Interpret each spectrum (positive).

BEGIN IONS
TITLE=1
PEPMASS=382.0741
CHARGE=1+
61.043 3
85.031 5
113.025 4
121.074 4
132.046 7 C8H6NO+
136.064 8
148.063 4
160.040 27 C9H6NO2+
161.043 4
162.077 12
178.050 20 C9H8NO3+
179.053 3
188.032 3
188.056 5 C7H10NO5+ (C9H6O5 lost)
192.052 8 C6H10NO6+ (C10H6O4 lost)
199.022 5
205.046 24
206.043 100
207.047 12
221.012 4
252.069 42
382.069 9
END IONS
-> C16H16NO10+; most likely C16H15NO10 as [M+H]+. No structure assigned. It comes off at 2.8 min.

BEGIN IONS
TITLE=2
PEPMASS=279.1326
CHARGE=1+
68.053 6
70.067 38
77.041 9
86.063 13
91.056 56
92.060 6
101.062 5
103.056 28
107.052 7
116.073 76
118.068 8
119.051 16 C8H7O+ (C6H12N2O3 lost)
120.054 6
120.083 100 C8H10N+ (C6H9NO4 lost)
121.087 10
123.044 8 C7H7O2+ (C7H12N2O2 lost)
132.066 56 C5H10NO3+ (C9H9NO lost)
136.077 82 C8H10NO+ (C6H9NO3 lost)
137.080 7
165.055 22 C9H9O3+ (C5H10N2O lost)
183.063 15
279.132 12
END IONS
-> Ion formula C14H19N2O4+; adduct and structure open. Another ion of the same compound would help confirm this. It comes off at 2.8 min.

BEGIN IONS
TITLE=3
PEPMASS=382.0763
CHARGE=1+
85.032 5
132.046 14 C8H6NO+
136.063 19
148.062 4
159.028 3
160.041 55 C9H6NO2+
161.045 4
162.078 26
178.049 27
179.052 4
188.035 5 C10H6NO3+ (C6H10O7 lost)
188.056 9 C7H10NO5+ (C9H6O5 lost)
192.051 10 C6H10NO6+ (C10H6O4 lost)
203.002 5
205.044 6
206.044 100
207.047 9
221.012 3
252.070 45
253.073 8
END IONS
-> C16H16NO10+; most likely C16H15NO10 as [M+H]+. No structure assigned. It comes off at 2.9 min.

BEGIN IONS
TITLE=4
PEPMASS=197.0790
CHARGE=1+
65.042 6
67.057 7
69.000 5
77.042 9
78.049 5
89.041 15
91.057 5
95.051 7
115.056 6 C9H7+ (CH6O4 lost)
117.035 8 C8H5O+ (C2H8O3 lost)
123.046 100 C7H7O2+ (C3H6O2 lost)
124.049 8
133.066 5 C9H9O+ (CH2O2 + H2O lost)
137.061 10 C8H9O2+ (C2H4O2 lost)
145.030 22 C9H5O2+ (CH8O2 lost)
146.033 4
149.061 7 C9H9O2+ (CH4O2 lost)
151.076 30 C9H11O2+ (CH2O2 lost)
161.060 19 C10H9O2+ (2 H2O lost)
177.055 16
179.070 79
180.073 11
END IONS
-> C10H13O4+; most likely C10H12O4 as [M+H]+. No structure assigned. It comes off at 3.4 min.
Possible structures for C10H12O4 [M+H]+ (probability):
  4-(3,5-dihydroxyphenyl)butanoic acid, O=C(O)CCCc1cc(O)cc(O)c1 (in silico) (10%)
  other (90%)

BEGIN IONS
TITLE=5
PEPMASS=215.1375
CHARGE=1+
57.036 27
65.042 4
67.057 5
74.026 13
77.040 5
79.056 9
91.056 7
93.073 5
95.087 11 C7H11+ (C3H8N2O3 lost)
105.037 4
115.054 6 C9H7+ (CH12N2O3 lost)
117.073 6
118.067 5
137.058 4
137.097 23 C9H13O+ (CH6N2O2 lost)
138.102 5
143.073 13 C10H9N+•
144.082 100 C10H10N+ (H9NO3 lost)
145.085 14
155.107 48 C9H15O2+ (CH4N2O lost)
156.111 6
169.080 5
END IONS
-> C10H19N2O3+; most likely C10H18N2O3 as [M+H]+. No structure assigned. It comes off at 3.6 min.
Possible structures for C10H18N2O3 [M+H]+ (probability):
  Dethiobiotin, CC1NC(=O)NC1CCCCCC(=O)O (23%)
  other (77%)

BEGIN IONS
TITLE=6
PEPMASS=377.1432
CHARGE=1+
57.036 10
61.031 6
69.036 12
70.069 3
71.053 5
76.042 4
81.037 4
91.056 8
99.046 10
117.057 4
130.067 4
145.077 9 C9H9N2+
170.071 6
172.087 100 C10H10N3+
173.090 8
194.081 9
198.065 55 C8H10N2O4+•
199.069 11
200.081 9
216.076 17 C8H12N2O5+•
243.085 86 C9H13N3O5+•
244.088 11
END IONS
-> Tentative: Riboflavin (C17H20N4O6, [M+H]+), Cc1cc2nc3c(=O)[nH]c(=O)nc-3n(CC(O)C(O)C(O)CO)c2cc1C, or a close isomer. Compound class: Pteridines and derivatives. It comes off at 4.0 min.

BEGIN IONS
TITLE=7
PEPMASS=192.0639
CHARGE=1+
76.042 2
77.041 3
91.057 14
101.041 2
104.052 3
128.051 15 C9H6N+ (CH2O2 + H2O lost)
129.048 3
132.046 5 C8H6NO+ (C2H4O2 lost)
146.061 100 C9H8NO+ (CH2O2 lost)
147.064 9
174.055 2
END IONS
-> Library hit: (2-oxo-2,3-dihydro-1H-indol-3-yl)acetic acid; C10H9NO3; [M+H]+; O=C(O)CC1C(=O)Nc2ccccc21. Could also be 2-oxo-1,2,3,4-tetrahydroquinoline-4-carboxylic acid (O=C1CC(C(=O)O)c2ccccc2N1). Belongs to Indoles and derivatives. It comes off at 4.0 min.

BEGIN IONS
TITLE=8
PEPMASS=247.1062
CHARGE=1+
103.057 5
115.056 24
116.059 3
130.067 100 C9H8N+ (C4H7NO3 lost)
131.070 9
142.066 3
170.060 53 C11H8NO+ (C2H7NO2 lost)
171.064 7
172.075 10
END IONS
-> Ion formula C13H15N2O3+; adduct and structure open. It comes off at 4.7 min.

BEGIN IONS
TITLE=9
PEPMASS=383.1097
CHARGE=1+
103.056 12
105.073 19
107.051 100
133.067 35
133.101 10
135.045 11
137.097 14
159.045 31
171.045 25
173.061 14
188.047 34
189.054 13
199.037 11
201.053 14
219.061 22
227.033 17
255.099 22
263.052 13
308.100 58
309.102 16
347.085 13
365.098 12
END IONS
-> Not annotated. It comes off at 4.8 min.

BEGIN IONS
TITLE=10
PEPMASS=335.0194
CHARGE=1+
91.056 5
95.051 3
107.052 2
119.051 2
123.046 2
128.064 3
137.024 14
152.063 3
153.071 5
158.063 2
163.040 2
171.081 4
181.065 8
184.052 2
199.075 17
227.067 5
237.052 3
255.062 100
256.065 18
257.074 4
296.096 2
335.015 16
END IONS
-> Unassigned. It comes off at 4.9 min.

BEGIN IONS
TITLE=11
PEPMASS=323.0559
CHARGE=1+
67.056 6
77.042 8 C3H9S+
79.057 6
85.031 8
95.051 6 C6H7O+
103.057 14
105.046 5
105.073 32
107.051 59
115.056 20 C9H7+
121.067 4
123.046 100 C7H7O2+
131.051 13 C9H7O+ (C6H8O5S lost)
133.066 66 C9H9O+ (C6H6O5S lost)
134.070 6
137.059 5
149.060 5 C9H9O2+ (C6H6O4S lost)
187.006 14 C7H7O4S+ (C8H8O2 lost)
203.000 16
213.019 11
243.099 10
323.054 21
END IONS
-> C15H15O6S+; most likely C15H14O6S as [M+H]+. No structure assigned. It comes off at 5.2 min.
Possible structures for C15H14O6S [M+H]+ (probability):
  O=S(=O)(O)Oc1ccc(C2COc3cc(O)ccc3C2)cc1 (31%)
  other (69%)

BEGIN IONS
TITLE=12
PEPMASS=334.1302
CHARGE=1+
55.058 6
71.088 7
76.024 16
83.015 6
91.057 6
99.047 10
99.081 7 C6H11O+
107.052 6
107.088 14
118.033 9 C4H8NOS+
122.028 68 C3H8NO2S+
130.052 6 C5H8NO3+
135.081 23 C9H11O+ (C5H13NO5S lost)
146.028 10 C5H8NO2S+ (C9H16O4 lost)
153.092 55 C9H13O2+ (C5H11NO4S lost)
164.038 100 C5H10NO3S+ (C9H14O3 lost)
165.040 7
171.102 11 C9H15O3+ (C5H9NO3S lost)
228.104 11 C14H14NO2+ (H10O4S lost)
267.170 6
274.106 30
292.118 6
END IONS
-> C14H24NO6S+; most likely C14H23NO6S as [M+H]+. No structure assigned. Class: Carboxylic acids and derivatives. It comes off at 5.5 min.
Possible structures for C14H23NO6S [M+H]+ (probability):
  CC(=O)NC(CSC1CC(=O)OC1CCCCCO)C(=O)O (8%)
  CCCCC(O)C1OC(=O)CC1SCC(NC(C)=O)C(=O)O (in silico) (3%)
  other (89%)

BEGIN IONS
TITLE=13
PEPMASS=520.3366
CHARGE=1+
60.084 6
71.076 2
86.099 35
87.103 3
104.109 61
105.113 7
125.002 29 C2H6O4P+
166.062 7
184.073 100 C9H12O4+•
185.076 5
502.315 2
END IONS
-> Level 3: LPC 18:2 | C26H50NO7P | [M+H]+. It comes off at 8.3 min.

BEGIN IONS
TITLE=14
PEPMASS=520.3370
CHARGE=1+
60.084 8
81.072 6
86.099 33
87.104 3
95.088 3
104.109 73
105.112 4
109.103 3
125.001 28 C2H6O4P+
166.062 4
184.073 100 C5H15NO4P+
185.075 7
337.267 4
502.318 8
END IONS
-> Lipid: LPC 18:2 (C26H50NO7P, [M+H]+). It comes off at 8.4 min.

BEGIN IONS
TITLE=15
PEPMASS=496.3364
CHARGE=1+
60.084 10
71.075 4
86.099 33
98.986 3
104.109 75
105.113 6
109.104 2
125.001 29 C2H6O4P+
166.064 2 C5H13NO3P+
184.073 100 C5H15NO4P+
185.078 6
478.320 6
END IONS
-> C24H50NO7P, seen as [M+H]+: LPC 16:0. Compound class: lysophosphatidylcholine. It comes off at 8.6 min.

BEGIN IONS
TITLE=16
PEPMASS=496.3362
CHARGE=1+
57.073 2
60.084 6
71.075 3
86.099 32
98.986 2
104.109 78
105.113 3
125.001 22 C2H6O4P+
166.063 6 C5H13NO3P+
184.073 100 C9H12O4+•
185.076 5
313.266 2
478.315 5
END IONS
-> lysophosphatidylcholine; LPC 16:0; C24H50NO7P; [M+H]+. Branching and the place of the chain on the backbone are not determined. It comes off at 8.7 min.

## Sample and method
Sample origin: Mus musculus
Acquired on: impact II
This injection: method: reversed-phase C18, positive mode, Impact II QTOF
Dataset: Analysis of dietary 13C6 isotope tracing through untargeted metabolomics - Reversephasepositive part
Tags: Kidney
